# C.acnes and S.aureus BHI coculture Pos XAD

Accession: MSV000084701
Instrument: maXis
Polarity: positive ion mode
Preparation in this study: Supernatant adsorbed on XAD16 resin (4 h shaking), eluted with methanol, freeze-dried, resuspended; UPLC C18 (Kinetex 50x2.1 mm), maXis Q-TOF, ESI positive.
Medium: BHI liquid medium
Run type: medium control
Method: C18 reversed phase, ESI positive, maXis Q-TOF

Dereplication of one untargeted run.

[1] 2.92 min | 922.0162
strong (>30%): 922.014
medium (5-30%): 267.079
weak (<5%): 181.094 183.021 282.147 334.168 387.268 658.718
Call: No annotation.

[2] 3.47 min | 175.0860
strong (>30%): 130.065 [C9H8N+] 157.076 [C10H9N2+]
medium (5-30%): 103.055 118.066 [C8H8N+] 140.051 145.073 156.068 [C10H8N2+•] 158.083
weak (<5%): 108.067 109.937 119.065 128.048 131.071 141.048 145.989 148.087 157.104 161.046 172.057
Call: Ion C10H11N2O+, likely [M+H]+ of C10H10N2O; structure open. Confidence 0.97.
Chance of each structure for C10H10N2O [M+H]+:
0.16 2-amino-1-(1H-indol-3-yl)ethanone, NCC(=O)c1c[nH]c2ccccc12
0.84 not listed

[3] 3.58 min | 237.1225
strong (>30%): 120.080 [C8H10N+] 166.085 [C9H12NO2+]
medium (5-30%): 103.053 [C8H7+] 110.071 115.087 [C5H11N2O+] 121.084 129.101 [C6H13N2O+] 130.086 [C6H12NO2+] 167.091 175.118
weak (<5%): 131.049 132.080 141.100 144.081 146.060 147.111 149.061 164.076 170.060 [C11H8NO+] 180.077 183.148 185.103 186.123 209.122 232.138 235.117
Call: Ion C12H17N2O3+, likely [M+H]+ of C12H16N2O3; structure open. Likely class: Carboxylic acids and derivatives. Confidence 0.93.
Chance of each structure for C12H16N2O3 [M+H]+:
0.26 Ala-phe, CC(N)C(=O)NC(Cc1ccccc1)C(=O)O
0.05 beta-Ala-Phe, NCCC(=O)NC(Cc1ccccc1)C(=O)O
0.03 2-[[2-(methylamino)acetyl]amino]-3-phenylpropanoic acid, CNCC(=O)NC(Cc1ccccc1)C(=O)O (in silico)
0.66 not listed

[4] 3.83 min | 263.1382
strong (>30%): 120.080 [C8H10N+]
medium (5-30%): 103.054 [C8H7+] 110.072 129.103 136.075 [C8H10NO+] 188.068
weak (<5%): 104.050 107.050 111.092 113.106 121.083 122.071 127.085 130.064 144.085 146.061 155.079 169.134 183.154 185.103 212.099 215.143 261.132
Call: Ion formula C14H19N2O3+; adduct and structure open. Likely class: Carboxylic acids and derivatives. Possibly formed in the source. Confidence 0.95.

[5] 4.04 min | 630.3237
strong (>30%): 244.128 [C10H18N3O4+]
medium (5-30%): 147.076 [C5H11N2O3+] 227.102 240.133 [C11H18N3O3+] 245.131 369.191 387.202 391.196 [C19H27N4O5+] 630.325 [C30H44N7O8+ (precursor)]
weak (<5%): 120.080 129.101 [C6H13N2O+] 217.132 222.123 337.185 359.207 392.200 484.255
Call: Ion C30H44N7O8+, likely [M+H]+ of C30H43N7O8; structure open. Likely class: Polypeptides. Confidence 0.94.
Chance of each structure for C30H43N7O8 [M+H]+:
0.23 NCCCCC(NC(=O)C1CCC(=O)N1)C(=O)NC(Cc1ccccc1)C(=O)N1CCCC1C(=O)NC(CCC(N)=O)C(=O)O (in silico)
0.77 not listed

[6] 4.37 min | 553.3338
strong (>30%): 229.154 [C11H21N2O3+] 383.227 [C18H31N4O5+]
medium (5-30%): 127.086 [C6H11N2O+] 155.081 [C7H11N2O2+] 183.149 [C10H19N2O+] 184.107 [C8H14N3O2+] 211.143 [C11H19N2O2+] 212.103 [C9H14N3O3+] 226.118 [C10H16N3O3+] 230.158 244.129 [C10H18N3O4+] 245.115 286.175 [C13H24N3O4+] 309.145 [C15H21N2O5+] 325.186 [C15H25N4O4+] 326.170 [C15H24N3O5+] 343.198 [C15H27N4O5+] 357.212 [C16H29N4O5+] 384.232 440.247 [C20H34N5O6+] 553.331 [C26H45N6O7+ (precursor)]
weak (<5%): 120.080 [C8H10N+] 129.101 147.076 195.075 198.121 287.177 308.159
Call: Ion C26H45N6O7+, likely [M+H]+ of C26H44N6O7; structure open. Confidence 0.96.

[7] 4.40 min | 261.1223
strong (>30%): 107.049 [C7H7O+] 136.075 [C8H10NO+] 154.072 170.059 [C11H8NO+]
medium (5-30%): 98.060 [C5H8NO+] 103.055 [C8H7+] 108.052 113.072 115.053 [C9H7+] 119.048 [C8H7O+] 120.081 [C8H10N+] 130.065 [C9H8N+] 132.081 [C9H10N+] 137.076 142.064 [C10H8N+] 143.072 147.041 155.080 [C7H11N2O2+] 159.091 [C10H11N2+] 171.063 188.106 [C12H14NO+] 261.118
weak (<5%): 114.054 117.059 122.071 127.087 153.065 233.127
Call: Ion formula C14H17N2O3+; adduct and structure open. Likely class: Carboxylic acids and derivatives. Possibly formed in the source. Confidence 1.00.

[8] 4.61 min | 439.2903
strong (>30%): 183.148 [C10H19N2O+] 211.143 [C11H19N2O2+]
medium (5-30%): 116.070 [C5H10NO2+] 184.151 212.146 229.154 [C11H21N2O3+] 324.227 [C17H30N3O3+] 326.206 [C16H28N3O4+]
weak (<5%): 126.054 230.157 439.290 [C22H39N4O5+ (precursor)]
Call: Ion C22H39N4O5+, likely [M+H]+ of C22H38N4O5; structure open. Likely class: Polypeptides. Confidence 0.97.
Chance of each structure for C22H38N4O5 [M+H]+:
0.07 CC(C)CC(N)C(=O)N1CCCC1C(=O)NC(CC(C)C)C(=O)N1CCCC1C(=O)O (in silico)
0.04 CCC(C)C(N)C(=O)N1CCCC1C(=O)NC(CC(C)C)C(=O)N1CCCC1C(=O)O (in silico)
0.03 CCC(C)C(NC(=O)C1CCCN1C(=O)C(N)CC(C)C)C(=O)N1CCCC1C(=O)O (in silico)
0.86 not listed

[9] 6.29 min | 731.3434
strong (>30%): 229.155
medium (5-30%): 116.067 136.075 170.055 [C6H8N3O3+] 183.111 187.103 [C9H13F2N2+] 203.106 212.099 215.139 [C10H19N2O3+] 217.079 230.110 [C10H14F2N3O+] 230.158 244.127 245.111 305.098 314.146 318.141 [C17H18F2N3O+] 326.179 327.172 344.180 376.133 410.232 440.249 441.255 498.195 534.218 583.330 729.406
Call: Ion C38H45F2N8O5+; neutral C38H44F2N8O5, RDBE 20; structure open.

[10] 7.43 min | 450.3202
strong (>30%): 133.100 [C10H13+] 149.132 [C11H17+] 158.080 [C7H12NO3+] 161.132 [C12H17+] 175.148 [C13H19+] 177.129 201.163 [C15H21+] 215.182 229.156 321.256 [C24H33+] 339.267 [C24H35O+] 414.300 [C26H40NO3+]
medium (5-30%): 105.072 107.089 135.117 [C10H15+] 145.100 147.118 159.115 173.134 187.146 202.169 203.141 211.149 213.162 [C16H21+] 239.182 322.258 340.269 415.302
Call: glycodeoxycholic acid, C26H43NO5, [M+H]+, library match (level 2). SMILES CC(CCC(=O)NCC(=O)O)C1CCC2C3CCC4CC(O)CCC4(C)C3CC(O)C12C Regioisomers cannot be ruled out by MS2. Belongs to Lipids and lipid-like molecules > Steroids and steroid derivatives.
